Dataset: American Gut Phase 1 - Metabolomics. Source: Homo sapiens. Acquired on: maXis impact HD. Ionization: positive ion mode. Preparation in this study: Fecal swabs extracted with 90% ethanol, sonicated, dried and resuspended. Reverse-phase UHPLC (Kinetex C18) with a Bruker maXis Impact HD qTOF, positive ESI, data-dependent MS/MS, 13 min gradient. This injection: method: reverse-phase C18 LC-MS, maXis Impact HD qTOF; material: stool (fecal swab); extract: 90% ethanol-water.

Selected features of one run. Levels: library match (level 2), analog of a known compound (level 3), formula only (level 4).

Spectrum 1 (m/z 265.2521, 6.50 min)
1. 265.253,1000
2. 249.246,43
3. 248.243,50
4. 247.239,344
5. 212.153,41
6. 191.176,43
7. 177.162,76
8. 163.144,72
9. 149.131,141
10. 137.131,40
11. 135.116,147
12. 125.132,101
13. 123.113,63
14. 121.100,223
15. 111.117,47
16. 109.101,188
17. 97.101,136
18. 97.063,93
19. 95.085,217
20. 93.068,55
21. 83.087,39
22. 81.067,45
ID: Ion formula C18H33O+; adduct and structure open.
Peaks: 265.253: precursor | 247.239: C18H31+ | 177.162: C13H21+ | 149.131: C11H17+ | 137.131: C10H17+ | 135.116: C10H15+ | 125.132: C9H17+ | 121.100: C9H13+ | 111.117: C8H15+ | 109.101: C8H13+ | 97.101: C7H13+ | 97.063: C6H9O+ | 95.085: C7H11+

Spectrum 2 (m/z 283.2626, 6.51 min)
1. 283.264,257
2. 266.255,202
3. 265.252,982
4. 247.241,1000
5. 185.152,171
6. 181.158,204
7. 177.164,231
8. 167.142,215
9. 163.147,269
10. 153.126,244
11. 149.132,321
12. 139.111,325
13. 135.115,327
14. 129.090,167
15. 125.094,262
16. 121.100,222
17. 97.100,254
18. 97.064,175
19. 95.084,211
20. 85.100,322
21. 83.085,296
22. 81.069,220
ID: Ion formula C18H35O2+; adduct and structure open.
Peaks: 283.264: precursor | 265.252: C18H33O+ | 247.241: C18H31+ | 185.152: C11H21O2+ | 181.158: C12H21O+ | 167.142: C11H19O+ | 153.126: C10H17O+ | 149.132: C11H17+ | 139.111: C9H15O+ | 135.115: C10H15+ | 129.090: C7H13O2+ | 125.094: C8H13O+ | 121.100: C9H13+ | 97.100: C7H13+ | 97.064: C6H9O+ | 95.084: C7H11+ | 85.100: C6H13+ | 83.085: C6H11+ | 81.069: C6H9+

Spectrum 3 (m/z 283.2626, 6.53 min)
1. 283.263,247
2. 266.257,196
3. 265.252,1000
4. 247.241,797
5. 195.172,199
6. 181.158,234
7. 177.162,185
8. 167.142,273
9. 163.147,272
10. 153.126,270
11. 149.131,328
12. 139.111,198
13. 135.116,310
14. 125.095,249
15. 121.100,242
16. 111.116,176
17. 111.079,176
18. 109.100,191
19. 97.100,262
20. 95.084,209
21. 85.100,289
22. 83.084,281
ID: Ion formula C18H35O2+; adduct and structure open.
Peaks: 283.263: precursor | 265.252: C18H33O+ | 247.241: C18H31+ | 181.158: C12H21O+ | 167.142: C11H19O+ | 153.126: C10H17O+ | 149.131: C11H17+ | 139.111: C9H15O+ | 135.116: C10H15+ | 125.095: C8H13O+ | 121.100: C9H13+ | 111.116: C8H15+ | 111.079: C7H11O+ | 109.100: C8H13+ | 97.100: C7H13+ | 95.084: C7H11+ | 85.100: C6H13+ | 83.084: C6H11+

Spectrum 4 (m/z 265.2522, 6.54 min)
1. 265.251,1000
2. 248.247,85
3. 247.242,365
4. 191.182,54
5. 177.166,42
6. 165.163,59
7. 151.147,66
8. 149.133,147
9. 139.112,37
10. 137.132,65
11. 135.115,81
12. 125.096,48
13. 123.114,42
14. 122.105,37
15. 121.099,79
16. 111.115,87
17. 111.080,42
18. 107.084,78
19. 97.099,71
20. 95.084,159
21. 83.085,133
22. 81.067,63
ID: Ion formula C18H33O+; adduct and structure open.
Peaks: 265.251: precursor | 247.242: C18H31+ | 165.163: C12H21+ | 151.147: C11H19+ | 137.132: C10H17+ | 125.096: C8H13O+ | 111.115: C8H15+ | 111.080: C7H11O+ | 107.084: C8H11+ | 95.084: C7H11+ | 83.085: C6H11+

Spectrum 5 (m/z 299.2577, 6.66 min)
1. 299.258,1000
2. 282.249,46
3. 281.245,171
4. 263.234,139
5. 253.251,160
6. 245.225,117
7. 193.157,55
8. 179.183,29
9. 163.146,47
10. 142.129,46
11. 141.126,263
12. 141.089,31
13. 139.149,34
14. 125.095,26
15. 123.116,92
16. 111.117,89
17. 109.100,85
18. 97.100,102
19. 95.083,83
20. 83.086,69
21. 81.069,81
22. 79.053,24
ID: Ion formula C18H35O3+; adduct and structure open.
Peaks: 299.258: precursor | 281.245: C18H33O2+ | 263.234: C18H31O+ | 253.251: C17H33O+ | 245.225: C18H29+ | 141.126: C9H17O+ | 141.089: C8H13O2+ | 125.095: C8H13O+ | 123.116: C9H15+ | 111.117: C8H15+ | 109.100: C8H13+ | 97.100: C7H13+ | 83.086: C6H11+ | 81.069: C6H9+ | 79.053: C6H7+

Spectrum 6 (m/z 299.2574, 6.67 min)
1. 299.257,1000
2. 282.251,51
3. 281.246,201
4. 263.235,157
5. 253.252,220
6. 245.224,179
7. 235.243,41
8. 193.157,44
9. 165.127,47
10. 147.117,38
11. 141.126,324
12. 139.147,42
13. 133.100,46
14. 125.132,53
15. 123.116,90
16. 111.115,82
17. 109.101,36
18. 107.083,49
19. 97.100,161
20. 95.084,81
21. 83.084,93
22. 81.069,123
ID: Ion formula C18H35O3+; adduct and structure open. Likely class: Fatty Acyls.
Peaks: 299.257: precursor | 281.246: C18H33O2+ | 263.235: C18H31O+ | 253.252: C17H33O+ | 245.224: C18H29+ | 141.126: C9H17O+ | 139.147: C10H19+ | 133.100: C10H13+ | 125.132: C9H17+ | 123.116: C9H15+ | 111.115: C8H15+ | 109.101: C8H13+ | 97.100: C7H13+ | 95.084: C7H11+ | 83.084: C6H11+ | 81.069: C6H9+

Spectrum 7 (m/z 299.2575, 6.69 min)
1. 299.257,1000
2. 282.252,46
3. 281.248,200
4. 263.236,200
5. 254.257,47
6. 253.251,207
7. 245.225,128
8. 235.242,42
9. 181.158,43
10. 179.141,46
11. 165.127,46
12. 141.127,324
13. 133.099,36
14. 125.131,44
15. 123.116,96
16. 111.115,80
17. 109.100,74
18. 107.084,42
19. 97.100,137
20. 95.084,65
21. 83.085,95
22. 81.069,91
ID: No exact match. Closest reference: FA 18:2 ([M+H]+ 281.2475), shifted by +18.0106 (+H2O). That gives C18H35O3+. The formula is firmer than the structure.
Peaks: 299.257: precursor | 281.248: C18H33O2+ | 263.236: C18H31O+ | 245.225: C18H29+ | 181.158: C12H21O+ | 141.127: C9H17O+ | 125.131: C9H17+ | 123.116: C9H15+ | 111.115: C8H15+ | 109.100: C8H13+ | 107.084: C8H11+ | 97.100: C7H13+ | 95.084: C7H11+ | 83.085: C6H11+ | 81.069: C6H9+

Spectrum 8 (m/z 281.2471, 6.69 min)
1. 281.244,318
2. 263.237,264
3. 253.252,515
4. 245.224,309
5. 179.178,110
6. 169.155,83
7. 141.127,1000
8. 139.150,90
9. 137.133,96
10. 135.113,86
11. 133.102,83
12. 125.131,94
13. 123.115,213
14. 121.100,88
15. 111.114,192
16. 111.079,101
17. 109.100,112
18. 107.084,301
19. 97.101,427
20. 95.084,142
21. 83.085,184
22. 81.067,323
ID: Ion formula C18H33O2+; adduct and structure open. Possibly an in-source product of 5.
Peaks: 281.244: precursor | 263.237: C18H31O+ | 253.252: C17H33O+ | 245.224: C18H29+ | 179.178: C13H23+ | 141.127: C9H17O+ | 125.131: C9H17+ | 123.115: C9H15+ | 121.100: C9H13+ | 111.079: C7H11O+ | 109.100: C8H13+ | 107.084: C8H11+ | 97.101: C7H13+ | 95.084: C7H11+ | 83.085: C6H11+

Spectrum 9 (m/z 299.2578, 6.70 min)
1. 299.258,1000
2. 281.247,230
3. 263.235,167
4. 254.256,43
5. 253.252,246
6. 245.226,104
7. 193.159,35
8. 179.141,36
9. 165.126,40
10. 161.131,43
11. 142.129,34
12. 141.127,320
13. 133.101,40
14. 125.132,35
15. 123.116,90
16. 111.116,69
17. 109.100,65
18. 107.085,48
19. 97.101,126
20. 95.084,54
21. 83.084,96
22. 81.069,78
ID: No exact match. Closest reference: FA 18:2 ([M+H]+ 281.2475), shifted by +18.0106 (+H2O). That gives C18H35O3+. The link is tentative.
Peaks: 299.258: precursor | 281.247: C18H33O2+ | 263.235: C18H31O+ | 245.226: C18H29+ | 161.131: C12H17+ | 141.127: C9H17O+ | 133.101: C10H13+ | 125.132: C9H17+ | 123.116: C9H15+ | 111.116: C8H15+ | 109.100: C8H13+ | 107.085: C8H11+ | 97.101: C7H13+ | 95.084: C7H11+ | 83.084: C6H11+ | 81.069: C6H9+

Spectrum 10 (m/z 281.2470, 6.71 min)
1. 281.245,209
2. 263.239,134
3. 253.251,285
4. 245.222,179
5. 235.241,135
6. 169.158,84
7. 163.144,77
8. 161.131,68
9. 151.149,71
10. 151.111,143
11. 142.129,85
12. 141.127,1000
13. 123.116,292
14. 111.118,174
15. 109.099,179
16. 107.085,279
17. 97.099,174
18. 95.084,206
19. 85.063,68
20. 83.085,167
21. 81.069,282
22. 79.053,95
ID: Ion formula C18H33O2+; adduct and structure open.
Peaks: 281.245: precursor | 253.251: C17H33O+ | 235.241: C17H31+ | 169.158: C11H21O+ | 151.111: C10H15O+ | 141.127: C9H17O+ | 123.116: C9H15+ | 107.085: C8H11+ | 97.099: C7H13+ | 83.085: C6H11+ | 81.069: C6H9+ | 79.053: C6H7+

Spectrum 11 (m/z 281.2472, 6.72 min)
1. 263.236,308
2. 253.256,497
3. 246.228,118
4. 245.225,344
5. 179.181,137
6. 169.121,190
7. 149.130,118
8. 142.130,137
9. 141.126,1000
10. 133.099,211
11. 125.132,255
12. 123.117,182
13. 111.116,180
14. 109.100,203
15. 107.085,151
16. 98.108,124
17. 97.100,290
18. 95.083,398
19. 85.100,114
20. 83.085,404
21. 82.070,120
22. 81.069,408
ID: Ion formula C18H33O2+; adduct and structure open.
Peaks: 263.236: C18H31O+ | 245.225: C18H29+ | 169.121: C10H17O2+ | 141.126: C9H17O+ | 125.132: C9H17+ | 123.117: C9H15+ | 111.116: C8H15+ | 109.100: C8H13+ | 107.085: C8H11+ | 97.100: C7H13+ | 85.100: C6H13+ | 83.085: C6H11+ | 81.069: C6H9+

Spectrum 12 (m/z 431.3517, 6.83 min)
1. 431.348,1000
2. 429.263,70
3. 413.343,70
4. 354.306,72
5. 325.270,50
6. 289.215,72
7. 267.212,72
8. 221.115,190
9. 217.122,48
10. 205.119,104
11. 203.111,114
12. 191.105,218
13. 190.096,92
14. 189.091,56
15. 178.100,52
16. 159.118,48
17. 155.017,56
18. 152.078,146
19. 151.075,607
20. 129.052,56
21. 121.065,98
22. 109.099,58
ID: Ion formula C28H47O3+; adduct and structure open.
Peaks: 431.348: precursor | 325.270: C20H37O3+ | 289.215: C19H29O2+ | 221.115: C13H17O3+ | 217.122: C14H17O2+ | 191.105: C12H15O2+ | 151.075: C9H11O2+ | 121.065: C8H9O+

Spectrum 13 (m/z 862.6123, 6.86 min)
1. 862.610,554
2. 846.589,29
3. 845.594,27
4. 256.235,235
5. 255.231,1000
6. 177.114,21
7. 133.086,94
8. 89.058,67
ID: Unassigned.

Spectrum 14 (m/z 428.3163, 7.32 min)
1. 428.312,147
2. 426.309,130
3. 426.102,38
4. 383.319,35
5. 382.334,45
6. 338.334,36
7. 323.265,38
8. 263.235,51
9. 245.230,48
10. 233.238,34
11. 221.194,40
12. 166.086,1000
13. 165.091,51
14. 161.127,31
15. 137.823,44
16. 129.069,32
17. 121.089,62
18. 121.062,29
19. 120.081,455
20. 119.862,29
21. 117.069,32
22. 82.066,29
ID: C27H42NO3+; most likely C27H41NO3 as [M+H]+. No structure assigned. Likely class: Carboxylic acids and derivatives.
Peaks: 428.312: precursor | 263.235: C18H31O+ | 166.086: C9H12NO2+ | 165.091: C10H13O2+ | 120.081: C8H10N+

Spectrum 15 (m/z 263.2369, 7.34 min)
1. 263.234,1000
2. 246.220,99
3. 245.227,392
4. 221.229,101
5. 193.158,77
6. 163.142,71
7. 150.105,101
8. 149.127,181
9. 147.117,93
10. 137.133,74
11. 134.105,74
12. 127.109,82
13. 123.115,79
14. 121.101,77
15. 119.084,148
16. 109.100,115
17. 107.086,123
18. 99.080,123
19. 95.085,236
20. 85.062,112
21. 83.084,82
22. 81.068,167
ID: Ion formula C18H31O+; adduct and structure open.
Peaks: 263.234: precursor | 245.227: C18H29+ | 193.158: C13H21O+ | 123.115: C9H15+ | 121.101: C9H13+ | 119.084: C9H11+ | 109.100: C8H13+ | 107.086: C8H11+ | 99.080: C6H11O+ | 95.085: C7H11+ | 83.084: C6H11+

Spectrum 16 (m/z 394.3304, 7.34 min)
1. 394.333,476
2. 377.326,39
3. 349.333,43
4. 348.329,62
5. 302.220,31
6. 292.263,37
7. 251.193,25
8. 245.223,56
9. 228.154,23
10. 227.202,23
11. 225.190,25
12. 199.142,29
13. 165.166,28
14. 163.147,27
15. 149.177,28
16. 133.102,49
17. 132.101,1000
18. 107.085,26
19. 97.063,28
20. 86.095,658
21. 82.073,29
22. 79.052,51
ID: Ion formula C24H44NO3+; adduct and structure open. Likely class: Carboxylic acids and derivatives.
Peaks: 394.333: precursor | 245.223: C18H29+ | 132.101: C6H14NO2+ | 86.095: C5H12N+

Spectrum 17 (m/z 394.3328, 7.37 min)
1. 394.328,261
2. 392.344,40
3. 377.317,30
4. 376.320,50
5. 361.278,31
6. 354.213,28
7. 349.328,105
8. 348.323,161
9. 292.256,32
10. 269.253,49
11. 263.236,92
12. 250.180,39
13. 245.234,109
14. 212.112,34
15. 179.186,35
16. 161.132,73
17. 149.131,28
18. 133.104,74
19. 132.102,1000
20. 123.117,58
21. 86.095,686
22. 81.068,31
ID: Ion formula C24H44NO3+; adduct and structure open.
Peaks: 394.328: precursor | 376.320: C24H42NO2+ | 348.323: C23H42NO+ | 263.236: C18H31O+ | 161.132: C12H17+ | 132.102: C6H14NO2+ | 123.117: C9H15+ | 86.095: C5H12N+

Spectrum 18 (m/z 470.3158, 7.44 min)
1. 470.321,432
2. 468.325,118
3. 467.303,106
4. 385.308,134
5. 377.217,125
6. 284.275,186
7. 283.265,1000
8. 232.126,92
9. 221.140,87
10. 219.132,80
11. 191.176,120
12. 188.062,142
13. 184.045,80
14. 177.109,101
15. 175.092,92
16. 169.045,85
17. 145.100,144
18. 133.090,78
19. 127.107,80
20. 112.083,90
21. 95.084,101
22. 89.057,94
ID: Unknown.

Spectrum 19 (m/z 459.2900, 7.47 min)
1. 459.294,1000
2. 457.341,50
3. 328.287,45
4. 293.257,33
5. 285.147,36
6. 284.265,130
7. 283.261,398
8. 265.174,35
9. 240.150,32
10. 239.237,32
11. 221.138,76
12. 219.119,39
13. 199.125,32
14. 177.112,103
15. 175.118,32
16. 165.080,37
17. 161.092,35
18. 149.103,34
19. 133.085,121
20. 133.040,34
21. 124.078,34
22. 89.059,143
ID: Unassigned.

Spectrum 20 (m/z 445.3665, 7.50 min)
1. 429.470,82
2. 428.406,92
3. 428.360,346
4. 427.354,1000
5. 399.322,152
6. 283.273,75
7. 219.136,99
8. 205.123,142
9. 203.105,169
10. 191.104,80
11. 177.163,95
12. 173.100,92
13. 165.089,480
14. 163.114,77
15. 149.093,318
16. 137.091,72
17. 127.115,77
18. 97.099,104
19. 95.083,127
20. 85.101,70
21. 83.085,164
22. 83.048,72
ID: Ion formula C29H49O3+; adduct and structure open.
Peaks: 427.354: C29H47O2+ | 399.322: C27H43O2+ | 219.136: C14H19O2+ | 203.105: C13H15O2+ | 177.163: C13H21+ | 165.089: C10H13O2+ | 85.101: C6H13+ | 83.085: C6H11+ | 83.048: C5H7O+

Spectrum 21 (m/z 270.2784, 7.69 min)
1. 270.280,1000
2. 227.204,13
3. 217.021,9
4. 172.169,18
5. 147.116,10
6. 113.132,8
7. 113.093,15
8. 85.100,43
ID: Ion formula C17H36NO+; adduct and structure open.
Peaks: 270.280: precursor | 172.169: C10H22NO+ | 113.132: C8H17+ | 85.100: C6H13+
Ranked candidates for C17H35NO [M+H]+: 0.12 Capsi-amide, CC(=O)NCCCCCCCCCCCCC(C)C | 0.04 N-(2-methyltetradecan-3-yl)acetamide, CCCCCCCCCCCC(NC(C)=O)C(C)C | 0.84 something else

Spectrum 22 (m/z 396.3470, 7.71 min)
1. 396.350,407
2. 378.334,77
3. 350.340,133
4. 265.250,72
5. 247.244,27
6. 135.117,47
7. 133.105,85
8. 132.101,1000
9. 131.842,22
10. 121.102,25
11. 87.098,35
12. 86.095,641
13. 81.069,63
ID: [M+H]+ of FA 18:1 amide of leucine, C24H45NO3; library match, given at the level the spectrum supports. The chain is known only by its carbons and double bonds.
Peaks: 350.340: C23H44NO+ | 265.250: C18H33O+ | 135.117: C10H15+ | 132.101: C6H14NO2+ | 86.095: C5H12N+ | 81.069: C6H9+

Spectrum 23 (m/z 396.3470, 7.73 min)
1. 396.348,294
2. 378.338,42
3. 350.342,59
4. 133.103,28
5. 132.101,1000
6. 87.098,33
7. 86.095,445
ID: Lipid FA 18:1 amide of leucine (C24H45NO3, [M+H]+), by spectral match.
Peaks: 396.348: precursor | 350.342: C23H44NO+ | 132.101: C6H14NO2+ | 86.095: C5H12N+

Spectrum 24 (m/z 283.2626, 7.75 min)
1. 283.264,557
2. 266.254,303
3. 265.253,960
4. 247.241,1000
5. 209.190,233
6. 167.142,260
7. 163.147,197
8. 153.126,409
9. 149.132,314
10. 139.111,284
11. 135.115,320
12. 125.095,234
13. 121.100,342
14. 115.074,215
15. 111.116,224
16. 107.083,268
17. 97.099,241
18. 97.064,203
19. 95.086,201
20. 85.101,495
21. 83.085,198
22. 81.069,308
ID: Ion formula C18H35O2+; adduct and structure open.
Peaks: 283.264: precursor | 247.241: C18H31+ | 209.190: C14H25O+ | 167.142: C11H19O+ | 153.126: C10H17O+ | 149.132: C11H17+ | 139.111: C9H15O+ | 135.115: C10H15+ | 125.095: C8H13O+ | 121.100: C9H13+ | 115.074: C6H11O2+ | 111.116: C8H15+ | 97.099: C7H13+ | 97.064: C6H9O+ | 95.086: C7H11+ | 85.101: C6H13+ | 83.085: C6H11+ | 81.069: C6H9+

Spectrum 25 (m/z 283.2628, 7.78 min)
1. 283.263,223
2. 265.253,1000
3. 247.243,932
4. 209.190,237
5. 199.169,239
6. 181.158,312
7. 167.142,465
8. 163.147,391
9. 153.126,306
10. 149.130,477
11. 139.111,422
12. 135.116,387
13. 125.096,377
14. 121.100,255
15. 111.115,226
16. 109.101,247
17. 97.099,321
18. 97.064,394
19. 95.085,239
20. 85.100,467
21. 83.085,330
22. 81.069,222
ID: Ion formula C18H35O2+; adduct and structure open.
Peaks: 283.263: precursor | 265.253: C18H33O+ | 209.190: C14H25O+ | 199.169: C12H23O2+ | 181.158: C12H21O+ | 167.142: C11H19O+ | 153.126: C10H17O+ | 139.111: C9H15O+ | 135.116: C10H15+ | 125.096: C8H13O+ | 121.100: C9H13+ | 109.101: C8H13+ | 97.064: C6H9O+ | 95.085: C7H11+ | 85.100: C6H13+ | 83.085: C6H11+ | 81.069: C6H9+
